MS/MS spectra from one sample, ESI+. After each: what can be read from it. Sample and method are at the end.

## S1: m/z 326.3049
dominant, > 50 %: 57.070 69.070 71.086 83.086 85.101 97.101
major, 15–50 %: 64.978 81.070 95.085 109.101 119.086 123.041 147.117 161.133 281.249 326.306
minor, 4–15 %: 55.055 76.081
Ion formula C20H40NO2+; adduct and structure open. Elutes at 8.0 min.
Peaks: 326.306 precursor; 281.249 C18H33O2+ (C2H7N lost); 161.133 C12H17+; 147.117 C11H15+; 119.086 C9H11+; 109.101 C8H13+; 97.101 C7H13+; 95.085 C7H11+; 85.101 C6H13+; 83.086 C6H11+; 81.070 C6H9+; 71.086 C5H11+; 69.070 C5H9+; 57.070 C4H9+; 55.055 C4H7+

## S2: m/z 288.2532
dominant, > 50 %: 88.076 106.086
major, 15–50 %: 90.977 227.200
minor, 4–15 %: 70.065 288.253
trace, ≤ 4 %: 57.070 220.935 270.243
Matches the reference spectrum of Lauryl diethanolamide. Formula C16H33NO3, ion [M+H]+, structure CCCCCCCCCCCC(=O)N(CCO)CCO. Branching and double-bond position are not determined by this spectrum. Belongs to Lipids and lipid-like molecules / Fatty Acyls. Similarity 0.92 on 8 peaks. Elutes at 5.5 min.
Peaks: 288.253 precursor; 270.243 C16H32NO2+ (H2O lost); 227.200 C14H27O2+ (C2H7NO lost); 106.086 C4H12NO2+; 88.076 C4H10NO+; 70.065 C4H8N+; 57.070 C4H9+

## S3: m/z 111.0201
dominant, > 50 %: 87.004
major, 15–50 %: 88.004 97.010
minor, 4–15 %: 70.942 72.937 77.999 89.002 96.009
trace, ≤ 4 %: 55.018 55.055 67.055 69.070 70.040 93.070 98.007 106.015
No confident match or formula. Elutes at 7.4 min.

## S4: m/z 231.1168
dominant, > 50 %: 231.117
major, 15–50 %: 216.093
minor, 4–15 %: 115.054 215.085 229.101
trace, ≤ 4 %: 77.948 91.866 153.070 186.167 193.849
Ion formula C18H15+; adduct and structure open. Elutes at 5.6 min.
Peaks: 231.117 precursor; 216.093 C17H12+•; 215.085 C17H11+ (CH4 lost); 153.070 C12H9+ (C6H6 lost); 115.054 C9H7+

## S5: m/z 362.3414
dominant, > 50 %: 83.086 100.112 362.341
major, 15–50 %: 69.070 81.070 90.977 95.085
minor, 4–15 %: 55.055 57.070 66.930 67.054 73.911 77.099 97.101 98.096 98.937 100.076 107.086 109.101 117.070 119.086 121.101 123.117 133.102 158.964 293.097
Ion formula C24H44NO+; adduct and structure open. Elutes at 7.2 min.
Peaks: 362.341 precursor; 133.102 C10H13+; 123.117 C9H15+; 121.101 C9H13+; 119.086 C9H11+; 117.070 C9H9+; 109.101 C8H13+; 107.086 C8H11+; 100.112 C6H14N+; 100.076 C5H10NO+; 98.096 C6H12N+; 97.101 C7H13+; 95.085 C7H11+; 83.086 C6H11+; 81.070 C6H9+; 69.070 C5H9+; 67.054 C5H7+; 57.070 C4H9+; 55.055 C4H7+

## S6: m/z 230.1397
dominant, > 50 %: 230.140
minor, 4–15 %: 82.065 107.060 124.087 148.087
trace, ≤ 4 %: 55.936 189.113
Ion formula C12H16N5+; adduct and structure open. Class: Diazines. Elutes at 8.3 min.
Peaks: 230.140 precursor; 189.113 C10H13N4+ (C2H3N lost); 148.087 C8H10N3+ (C4H6N2 lost); 124.087 C6H10N3+; 107.060 C6H7N2+; 82.065 C5H8N+

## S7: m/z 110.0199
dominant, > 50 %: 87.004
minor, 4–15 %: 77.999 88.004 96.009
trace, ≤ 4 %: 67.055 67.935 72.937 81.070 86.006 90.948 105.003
Not annotated. Elutes at 5.3 min.

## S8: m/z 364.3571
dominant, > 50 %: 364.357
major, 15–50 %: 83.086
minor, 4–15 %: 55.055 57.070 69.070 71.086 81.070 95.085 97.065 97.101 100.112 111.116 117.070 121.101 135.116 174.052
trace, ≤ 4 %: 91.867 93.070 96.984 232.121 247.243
Ion formula C24H46NO+; adduct and structure open. Elutes at 7.5 min.
Peaks: 364.357 precursor; 247.243 C18H31+; 135.116 C10H15+; 121.101 C9H13+; 117.070 C9H9+; 111.116 C8H15+; 100.112 C6H14N+; 97.101 C7H13+; 97.065 C6H9O+; 95.085 C7H11+; 93.070 C7H9+; 83.086 C6H11+; 81.070 C6H9+; 71.086 C5H11+; 69.070 C5H9+; 57.070 C4H9+; 55.055 C4H7+

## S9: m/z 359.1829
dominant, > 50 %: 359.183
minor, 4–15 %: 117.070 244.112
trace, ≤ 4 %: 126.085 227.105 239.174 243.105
Unassigned. Elutes at 5.1 min.

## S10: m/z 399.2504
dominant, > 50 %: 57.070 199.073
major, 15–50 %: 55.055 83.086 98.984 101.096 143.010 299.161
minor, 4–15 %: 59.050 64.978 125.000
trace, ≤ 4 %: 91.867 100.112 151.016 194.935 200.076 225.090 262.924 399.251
Best structure, with high confidence: Tri(butoxyethyl)phosphate, CCCCOCCOP(=O)(OCCOCCCC)OCCOCCCC (C18H39O7P, [M+H]+). Elutes at 6.5 min.
Ranked candidates for C18H39O7P [M+H]+: Tri(butoxyethyl)phosphate, CCCCOCCOP(=O)(OCCOCCCC)OCCOCCCC: 97%; other: 3%
Peaks: 399.251 precursor; 299.161 C12H28O6P+ (piece *OP(=O)(OCCOCCCC)OCCOCCCC); 199.073 C6H16O5P+; 143.010 C2H8O5P+; 125.000 C2H6O4P+; 101.096 C6H13O+ (piece *CCOCCCC); 98.984 H4O4P+; 83.086 C6H11+; 59.050 C3H7O+; 57.070 C4H9+ (piece *CCCC); 55.055 C4H7+

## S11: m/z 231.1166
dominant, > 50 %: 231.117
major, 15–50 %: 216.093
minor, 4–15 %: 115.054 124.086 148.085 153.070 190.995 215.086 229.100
Ion formula C18H15+; adduct and structure open. Elutes at 6.4 min.
Peaks: 231.117 precursor; 216.093 C17H12+•; 215.086 C17H11+ (CH4 lost); 153.070 C12H9+ (C6H6 lost); 115.054 C9H7+

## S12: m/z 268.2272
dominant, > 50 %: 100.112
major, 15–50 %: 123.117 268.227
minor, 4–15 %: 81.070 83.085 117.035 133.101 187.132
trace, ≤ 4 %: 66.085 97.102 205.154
Ion formula C16H30NO2+; adduct and structure open. Elutes at 4.9 min.
Peaks: 268.227 precursor; 133.101 C10H13+; 123.117 C9H15+; 100.112 C6H14N+; 83.085 C6H11+; 81.070 C6H9+

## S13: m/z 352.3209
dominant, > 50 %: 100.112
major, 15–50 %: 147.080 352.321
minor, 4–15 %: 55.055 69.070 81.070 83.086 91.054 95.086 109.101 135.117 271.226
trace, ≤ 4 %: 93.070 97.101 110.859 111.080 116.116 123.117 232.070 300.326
Likely formula C22H41NO2 ([M+H]+, ion C22H42NO2+). Elutes at 7.0 min.
Peaks: 352.321 precursor; 147.080 C10H11O+; 135.117 C10H15+; 109.101 C8H13+; 100.112 C6H14N+; 95.086 C7H11+; 91.054 C7H7+; 83.086 C6H11+; 81.070 C6H9+; 69.070 C5H9+; 55.055 C4H7+

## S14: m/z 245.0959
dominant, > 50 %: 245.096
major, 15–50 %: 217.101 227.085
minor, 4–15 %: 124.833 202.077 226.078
Ion formula C18H13O+; adduct and structure open. Elutes at 5.5 min.
Peaks: 245.096 precursor; 227.085 C18H11+ (H2O lost); 226.078 C18H10+•; 217.101 C17H13+ (CO lost); 202.077 C16H10+•

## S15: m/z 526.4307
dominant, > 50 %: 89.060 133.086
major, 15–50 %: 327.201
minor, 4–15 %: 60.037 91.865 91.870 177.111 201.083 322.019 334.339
Likely formula C27H56O8 ([M+NH4]+, ion C27H60NO8+). Class: Organooxygen compounds. Elutes at 7.3 min.
Ranked candidates for C27H56O8 [M+NH4]+: CCCCCCCCCCCCCOCCOCCOCCOCCOCCOCCOCCO: 19%; CCCCCCCCCCCC(C)OCCOCCOCCOCCOCCOCCOCCO (in silico): 10%; other: 71%
Peaks: 327.201 C14H31O8+

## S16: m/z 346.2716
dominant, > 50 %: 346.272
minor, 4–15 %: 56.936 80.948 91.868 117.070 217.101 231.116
Unknown. Elutes at 7.1 min.

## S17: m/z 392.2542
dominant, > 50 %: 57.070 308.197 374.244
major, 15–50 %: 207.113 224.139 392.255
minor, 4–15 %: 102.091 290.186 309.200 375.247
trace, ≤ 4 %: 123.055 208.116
Likely formula C21H33N3O4 ([M+H]+, ion C21H34N3O4+). Elutes at 5.9 min.
Ranked candidates for C21H33N3O4 [M+H]+: CC(C)(C)C(=O)Nc1cc(NC(=O)C(C)(C)C)c(O)c(NC(=O)C(C)(C)C)c1 (in silico): 19%; other: 81%
Peaks: 392.255 precursor; 374.244 C21H32N3O3+ (H2O lost); 308.197 C16H26N3O3+ (C5H8O lost); 290.186 C16H24N3O2+; 224.139 C11H18N3O2+; 207.113 C11H15N2O2+; 102.091 C5H12NO+; 57.070 C4H9+

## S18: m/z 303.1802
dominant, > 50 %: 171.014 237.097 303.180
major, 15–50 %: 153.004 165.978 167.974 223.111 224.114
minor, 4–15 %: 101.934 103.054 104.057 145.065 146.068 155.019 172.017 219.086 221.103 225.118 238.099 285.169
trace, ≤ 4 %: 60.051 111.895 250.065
No confident match or formula. Elutes at 6.6 min.

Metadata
Species: Marinobacter
Acquired on: Q Exactive
Preparation in this study: C18 reversed-phase UHPLC on a Thermo Q Exactive, positive polarity data-dependent MS/MS.
Title: Bacterial inhibitory zone exp 20190118
